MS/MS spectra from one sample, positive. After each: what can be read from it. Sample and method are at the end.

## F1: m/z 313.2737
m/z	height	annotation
71.0863	100.0	C5H11+
81.0706	91.1	C6H9+
57.0707	87.4	C4H9+
83.0862	84.7	C6H11+
141.1275	81.1	C9H17O+
97.1017	74.5	C7H13+
95.0861	61.5	C7H11+
69.0707	60.3	C5H9+
299.2586	54.7	C18H35O3+ (loss of CH2)
109.1017	44.5	C8H13+
111.1173	44.1	C8H15+
123.1171	43.1	C9H15+
245.2269	40.5	C18H29+ (loss of CH8O3)
107.0861	36.7	C8H11+
67.0550	35.8	C5H7+
263.2375	28.0	C18H31O+ (loss of CH6O2)
133.1014	25.0	C10H13+
55.0551	22.0	C4H7+
281.2478	22.0	C18H33O2+ (loss of CH4O)
253.2528	20.1	C17H33O+ (loss of C2H4O2)
147.1170	19.4	C11H15+
121.1015	18.8	C9H13+
Ion C19H37O3+, likely [M+H]+ of C19H36O3; structure open. Likely class: Fatty Acyls. Observed at 6.6 min.
Ranked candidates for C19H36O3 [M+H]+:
  Methyl 10-oxooctadecanoate, CCCCCCCCC(=O)CCCCCCCCC(=O)OC: 27%
  not listed: 73%

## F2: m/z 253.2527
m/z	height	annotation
71.0863	100.0	C5H11+
57.0707	84.7	C4H9+
141.1275	77.3	C9H17O+
81.0706	69.6	C6H9+
123.1171	42.2	C9H15+
95.0861	34.8	C7H11+
253.2528	34.6	precursor
109.1016	30.3	C8H13+
67.0550	29.6	C5H7+
97.1017	18.6	C7H13+
69.0706	15.4	C5H9+
83.0862	13.7	C6H11+
235.2422	11.4	C17H31+ (loss of H2O)
55.0551	11.1	C4H7+
73.0655	9.2	C4H9O+
111.1173	8.9	C8H15+
137.1328	6.3	C10H17+
169.1589	5.1	C11H21O+ (loss of C6H12)
85.0655	3.5
125.1326	3.1
151.1483	2.6
71.0499	2.4
Ion formula C17H33O+; adduct and structure open. Likely class: Fatty Acyls. Observed at 6.7 min.

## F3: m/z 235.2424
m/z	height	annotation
81.0705	100.0	C6H9+
109.1016	89.4	C8H13+
95.0861	88.3	C7H11+
123.1171	51.5	C9H15+
67.0550	50.9	C5H7+
235.2424	47.7	precursor
69.0706	14.9	C5H9+
97.1017	14.3	C7H13+
83.0862	13.5	C6H11+
57.0708	13.1	C4H9+
137.1325	11.1	C10H17+ (loss of C7H14)
151.1483	10.6	C11H19+ (loss of C6H12)
217.1953	10.4
55.0550	9.6	C4H7+
71.0861	4.0	C5H11+
Ion formula C17H31+; adduct and structure open. Observed at 6.7 min.
Ranked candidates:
  heptadeca-8,10-dien-7-ol, CCCCCCC=CC=CC(O)CCCCCC as [M+H-H2O]+: 14%
  heptadeca-9,11-dien-8-ol, CCCCCC=CC=CC(O)CCCCCCC as [M+H-H2O]+: 14%
  heptadeca-7,9-dien-6-ol, CCCCCCCC=CC=CC(O)CCCCC as [M+H-H2O]+: 13%
  3Z,6Z,9Z-Heptadecatriene, CCC=CCC=CCC=CCCCCCCC as [M+H]+: 8%
  not listed: 51%

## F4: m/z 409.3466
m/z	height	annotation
409.3473	100.0	precursor
201.1643	44.7	C15H21+
95.0861	32.4	C7H11+
109.1017	31.5	C8H13+
177.1636	31.5	C13H21+
203.1802	26.9	C15H23+
121.1017	26.1	C9H13+
215.1799	25.1	C16H23+
149.1324	22.8	C11H17+
81.0705	22.6	C6H9+
107.0862	21.6	C8H11+
189.1640	20.7	C14H21+
175.1481	20.2	C13H19+
187.1481	20.2	C14H19+
119.0863	19.5	C9H11+
123.1168	17.8	C9H15+
161.1326	17.7	C12H17+
159.1171	16.4	C12H15+
133.1014	16.3	C10H13+
163.1485	15.6	C12H19+
173.1331	15.2	C13H17+
135.1171	15.1	C10H15+
Ion formula C29H45O+; adduct and structure open. Observed at 6.7 min.

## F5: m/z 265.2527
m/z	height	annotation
265.2528	100.0	precursor
247.2422	54.1	C18H31+ (loss of H2O)
95.0861	52.7	C7H11+
69.0706	49.8	C5H9+
81.0705	46.7	C6H9+
83.0862	44.5	C6H11+
135.1170	41.5	C10H15+
121.1015	38.8	C9H13+
97.1017	38.0	C7H13+
109.1016	30.4	C8H13+
149.1328	28.1	C11H17+
107.0860	21.2	C8H11+
67.0550	21.1	C5H7+
55.0551	20.5	C4H7+
93.0704	19.5	C7H9+
57.0707	19.3	C4H9+
111.1173	19.0	C8H15+
163.1482	14.9	C12H19+
123.1172	14.0	C9H15+
97.0653	12.5	C6H9O+
71.0863	11.6	C5H11+
79.0549	9.4	C6H7+
Ion formula C18H33O+; adduct and structure open. Likely class: Fatty Acyls. Observed at 6.7 min.

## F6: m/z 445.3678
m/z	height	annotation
165.0913	100.0	C10H13O2+
205.1229	12.2	C13H17O2+
69.0707	11.1	C5H9+
191.1068	9.9	C12H15O2+
83.0862	9.0	C6H11+
163.1119	8.9	C11H15O+
177.0910	8.1	C11H13O2+
149.0963	6.1	C10H13O+
81.0705	5.8	C6H9+
97.1018	5.8	C7H13+
151.0757	5.5	C9H11O2+
203.1070	5.5	C13H15O2+
95.0861	4.8	C7H11+
427.3571	4.1	C29H47O2+ (loss of H2O)
57.0707	3.4
109.1017	3.1
175.1120	3.1
199.1125	3.0
111.1173	3.0
201.1277	2.8
137.0962	2.7
219.1383	2.5
Ion formula C29H49O3+; adduct and structure open. Likely class: Prenol lipids. Observed at 6.7 min.

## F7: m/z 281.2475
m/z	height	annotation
71.0863	100.0	C5H11+
57.0707	96.8	C4H9+
81.0706	91.2	C6H9+
95.0861	54.1	C7H11+
141.1275	52.4	C9H17O+
69.0706	49.7	C5H9+
67.0550	49.3	C5H7+
83.0862	44.4	C6H11+
97.1017	39.8	C7H13+
123.1171	39.7	C9H15+
109.1016	35.5	C8H13+
107.0860	29.7	C8H11+
55.0551	24.7	C4H7+
133.1014	21.4	C10H13+
79.0549	18.8	C6H7+
119.0859	14.7	C9H11+
111.1172	13.3	C8H15+
121.1014	12.5	C9H13+
245.2266	11.7	C18H29+ (loss of 2 H2O)
91.0548	11.4	C7H7+
281.2475	10.9	precursor
147.1171	10.8	C11H15+
Ion formula C18H33O2+; adduct and structure open. Likely class: Fatty Acyls. Observed at 6.7 min.

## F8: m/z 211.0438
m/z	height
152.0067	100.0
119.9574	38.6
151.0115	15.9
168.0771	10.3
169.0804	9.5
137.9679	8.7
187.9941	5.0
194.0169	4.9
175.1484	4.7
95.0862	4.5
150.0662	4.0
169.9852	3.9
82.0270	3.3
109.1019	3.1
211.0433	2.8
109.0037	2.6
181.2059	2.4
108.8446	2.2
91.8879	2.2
Not annotated. Observed at 6.7 min.

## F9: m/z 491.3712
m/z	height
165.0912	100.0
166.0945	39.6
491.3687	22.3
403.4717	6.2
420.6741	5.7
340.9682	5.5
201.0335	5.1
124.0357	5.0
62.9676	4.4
Not annotated. Observed at 6.7 min.

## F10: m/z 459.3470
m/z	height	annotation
165.0912	100.0	C10H13O2+
205.1225	14.6	C13H17O2+
413.3411	10.3
441.3345	9.1
149.0963	8.2	C10H13O+
83.0862	7.5	C6H11+
95.0861	7.5	C7H11+
191.1067	7.5	C12H15O2+
69.0707	7.0	C5H9+
203.1071	6.4	C13H15O2+
81.0705	5.9	C6H9+
177.0912	5.4	C11H13O2+
97.1018	5.2	C7H13+
109.1017	4.7	C8H13+
163.1123	4.7	C11H15O+
459.3449	3.9	precursor
231.1382	3.6
175.1124	3.6
111.1174	3.2
121.1017	2.7
219.1383	2.7
123.1177	2.6
Ion formula C29H47O4+; adduct and structure open. Likely class: Prenol lipids. Observed at 6.8 min.

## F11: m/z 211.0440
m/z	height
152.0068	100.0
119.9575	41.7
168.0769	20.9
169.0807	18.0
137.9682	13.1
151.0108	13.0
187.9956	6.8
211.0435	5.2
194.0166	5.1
Unknown. Observed at 7.0 min.

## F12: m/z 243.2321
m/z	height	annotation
243.2323	100.0	precursor
57.0707	40.8	C4H9+
233.9002	40.2
103.0759	33.6	C5H11O2+
116.9726	32.3
210.8840	21.0
69.0706	20.5	C5H9+
117.0914	19.8	C6H13O2+
71.0864	19.3	C5H11+
238.8788	18.7
115.9646	16.7
228.8963	13.8
133.9753	12.3
83.0864	11.3	C6H11+
55.0553	11.0	C4H7+
97.1021	10.0	C7H13+
85.1021	8.5	C6H13+
131.1073	7.4	C7H15O2+
81.0709	7.3	C6H9+
135.1175	6.5
73.0657	6.0	C4H9O+
89.0607	5.9
Ion C15H31O2+, likely [M+H]+ of C15H30O2; structure open. Observed at 7.0 min.
Ranked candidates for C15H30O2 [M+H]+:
  Methyl tetradecanoate, CCCCCCCCCCCCCC(=O)OC: 6%
  Methyl 2,4,8-trimethylundecanoate, CCCC(C)CCCC(C)CC(C)C(=O)OC: 3%
  not listed: 91%

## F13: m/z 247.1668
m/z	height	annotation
124.0873	100.0	C6H10N3+
121.1016	11.0
135.1170	7.9
95.0860	6.5	C7H11+
107.0860	5.7	C8H11+
93.0705	5.4	C7H9+
81.0705	4.8	C6H9+
149.1328	4.4
148.0872	3.7
163.1486	3.4
109.1019	3.2
57.0707	3.1
165.1138	2.4
Ion formula C12H19N6+; adduct and structure open. Observed at 7.0 min.

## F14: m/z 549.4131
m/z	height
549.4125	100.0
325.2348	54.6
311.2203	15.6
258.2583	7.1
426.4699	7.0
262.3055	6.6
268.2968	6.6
Unassigned. Observed at 7.1 min.

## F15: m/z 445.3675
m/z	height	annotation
165.0913	100.0	C10H13O2+
69.0706	15.8	C5H9+
83.0862	13.1	C6H11+
205.1222	12.6	C13H17O2+
81.0708	11.0	C6H9+
427.3564	10.2
309.2457	8.2
191.1068	7.0	C12H15O2+
163.1122	6.7	C11H15O+
203.1069	6.3	C13H15O2+
55.0551	6.2	C4H7+
177.0913	6.2	C11H13O2+
95.0859	5.6	C7H11+
57.0707	5.1	C4H9+
111.1173	4.5	C8H15+
93.1250	4.3
242.7275	4.2
149.1330	4.0	C11H17+
177.1832	4.0
58.0057	3.6
Ion formula C29H49O3+; adduct and structure open. Likely class: Prenol lipids. Observed at 7.1 min.

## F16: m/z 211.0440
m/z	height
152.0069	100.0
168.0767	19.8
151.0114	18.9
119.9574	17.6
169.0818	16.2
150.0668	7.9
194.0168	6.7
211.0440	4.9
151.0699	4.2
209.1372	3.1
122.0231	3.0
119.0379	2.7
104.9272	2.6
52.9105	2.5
Unassigned. Observed at 7.2 min.

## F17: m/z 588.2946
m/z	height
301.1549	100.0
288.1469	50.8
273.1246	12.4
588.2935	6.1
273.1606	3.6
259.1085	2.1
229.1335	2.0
Unknown. Observed at 7.3 min.

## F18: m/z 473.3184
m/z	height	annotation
361.1929	100.0	C21H30O3P+
305.1305	43.2	C17H22O3P+
417.2555	36.5	C25H38O3P+ (loss of C4H8)
249.0674	24.6
473.3185	8.0	precursor
57.0707	5.8	C4H9+
137.1264	2.8
245.1442	2.7
231.7841	2.7
303.3120	2.4
Ion C29H46O3P+, likely [M+H]+ of C29H45O3P; structure open. Likely class: Benzene and substituted derivatives. Observed at 7.3 min.
Ranked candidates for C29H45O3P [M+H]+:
  CC(C)(C)c1ccc(OP(C)(=O)Oc2ccc(C(C)(C)C)cc2C(C)(C)C)c(C(C)(C)C)c1: 25%
  bis(2,4-ditert-butylphenyl) methyl phosphite, COP(Oc1ccc(C(C)(C)C)cc1C(C)(C)C)Oc1ccc(C(C)(C)C)cc1C(C)(C)C: 14%
  Cc1cc(C(C)(C)C)c(OP(O)Oc2ccc(C(C)(C)C)cc2C(C)(C)C)c(C(C)(C)C)c1: 11%
  not listed: 50%

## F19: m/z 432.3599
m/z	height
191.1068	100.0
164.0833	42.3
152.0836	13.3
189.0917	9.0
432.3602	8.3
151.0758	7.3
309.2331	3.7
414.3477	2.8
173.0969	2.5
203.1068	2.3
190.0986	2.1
Unassigned. Observed at 7.3 min.

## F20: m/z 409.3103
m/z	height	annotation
151.0756	100.0	C9H11O2+
409.3106	54.3	precursor
191.1064	49.3	C12H15O2+
81.0707	29.7	C6H9+
203.1065	23.4	C13H15O2+
95.0862	22.6	C7H11+
109.1015	18.5	C8H13+
165.0910	13.9	C10H13O2+
203.1802	12.3	C15H23+
135.1172	11.6	C10H15+
121.1014	10.4	C9H13+
189.0914	10.2	C12H13O2+
93.0705	10.2	C7H9+
193.1219	9.6
149.1331	9.5	C11H17+
205.1226	9.5	C13H17O2+
273.1847	9.1
107.0861	9.1	C8H11+
217.1224	8.5	C14H17O2+
161.1328	8.0	C12H17+
119.0858	7.5	C9H11+
189.1649	6.5	C14H21+
Ion formula C28H41O2+; adduct and structure open. Likely class: Prenol lipids. Observed at 7.4 min.
Ranked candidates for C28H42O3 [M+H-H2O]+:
  13'-Hydroxy-gamma-tocotrienol, CC(=CCCC(C)=CCCC(C)=CCCC1(C)CCc2cc(O)c(C)c(C)c2O1)CO: 13%
  not listed: 87%

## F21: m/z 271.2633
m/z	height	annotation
271.2634	100.0	precursor
57.0708	49.8	C4H9+
103.0758	34.2	C5H11O2+
71.0863	30.1	C5H11+
69.0706	23.5	C5H9+
117.0915	16.9	C6H13O2+
83.0862	16.8	C6H11+
97.1016	14.4	C7H13+
85.1019	12.9	C6H13+
55.0551	11.9	C4H7+
135.1170	7.2	C10H15+
95.0863	6.4	C7H11+
81.0707	6.1	C6H9+
131.1069	6.0	C7H15O2+
121.1018	5.9	C9H13+
73.0655	5.8	C4H9O+
97.0653	5.5	C6H9O+
59.0500	5.3	C3H7O+
67.0551	5.0	C5H7+
89.0602	4.6
107.0861	4.6	C8H11+
111.0808	4.5	C7H11O+
Ion formula C17H35O2+; adduct and structure open. Likely class: Fatty Acyls. Observed at 7.4 min.

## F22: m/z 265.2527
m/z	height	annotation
265.2528	100.0	precursor
247.2419	57.0	C18H31+ (loss of H2O)
69.0707	52.4	C5H9+
95.0860	51.7	C7H11+
83.0862	45.1	C6H11+
81.0706	44.8	C6H9+
135.1168	39.2	C10H15+
97.1017	37.7	C7H13+
121.1015	37.5	C9H13+
109.1016	35.0	C8H13+
149.1327	25.8	C11H17+
107.0860	23.3	C8H11+
67.0550	20.9	C5H7+
111.1172	19.7	C8H15+
93.0704	19.0	C7H9+
55.0551	18.9	C4H7+
57.0707	17.1	C4H9+
163.1480	16.3	C12H19+
123.1171	15.5	C9H15+
97.0650	14.1	C6H9O+
71.0861	12.2	C5H11+
79.0549	10.2	C6H7+
Ion formula C18H33O+; adduct and structure open. Observed at 7.4 min.

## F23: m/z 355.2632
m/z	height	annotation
355.2635	100.0	precursor
309.2580	33.3	C23H33+ (loss of CH2O2)
337.2528	18.1	C24H33O+ (loss of H2O)
245.1542	16.5	C16H21O2+
227.1433	13.6	C16H19O+
199.1487	11.8	C15H19+
95.0861	11.4	C7H11+
213.1648	11.1	C16H21+
145.1012	10.8	C11H13+
149.1323	10.0	C11H17+
147.1166	10.0	C11H15+
81.0703	9.2	C6H9+
272.1516	8.0
83.0860	7.5	C6H11+
227.1807	7.3	C17H23+
133.1014	7.2	C10H13+
105.0703	6.9	C8H9+
121.1013	6.8	C9H13+
135.1168	6.7	C10H15+
201.1624	6.7
259.1684	6.6
344.2086	6.5
Ion formula C24H35O2+; adduct and structure open. Observed at 7.5 min.

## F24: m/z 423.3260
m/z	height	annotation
165.0911	100.0	C10H13O2+
81.0706	32.3	C6H9+
109.1017	22.7	C8H13+
135.1165	11.8	C10H15+
95.0861	11.2	C7H11+
69.0707	10.7	C5H9+
205.1228	9.8	C13H17O2+
423.3269	9.4	precursor
121.1013	8.2	C9H13+
149.1321	7.8	C11H17+
147.1178	7.7	C11H15+
93.0706	7.2	C7H9+
203.1802	6.1	C15H23+
389.1288	5.8
137.1334	5.7	C10H17+
171.0310	5.5
163.1467	5.3
77.0886	4.9
Ion formula C29H43O2+; adduct and structure open. Likely class: Prenol lipids. Observed at 7.5 min.

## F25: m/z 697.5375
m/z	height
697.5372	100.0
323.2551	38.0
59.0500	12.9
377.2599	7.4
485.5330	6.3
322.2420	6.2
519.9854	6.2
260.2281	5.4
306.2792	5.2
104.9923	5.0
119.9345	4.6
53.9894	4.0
No annotation. Observed at 7.7 min.

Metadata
Organism: Homo sapiens
MS platform: Q Exactive
Study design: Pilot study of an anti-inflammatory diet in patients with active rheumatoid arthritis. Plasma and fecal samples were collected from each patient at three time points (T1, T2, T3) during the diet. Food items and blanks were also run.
Clinical group: rheumatoid arthritis
Material: feces
Treatment: anti-inflammatory diet
Time: visit T1
Method: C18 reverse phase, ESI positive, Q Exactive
Extract: methanol-water (1:1)
Project: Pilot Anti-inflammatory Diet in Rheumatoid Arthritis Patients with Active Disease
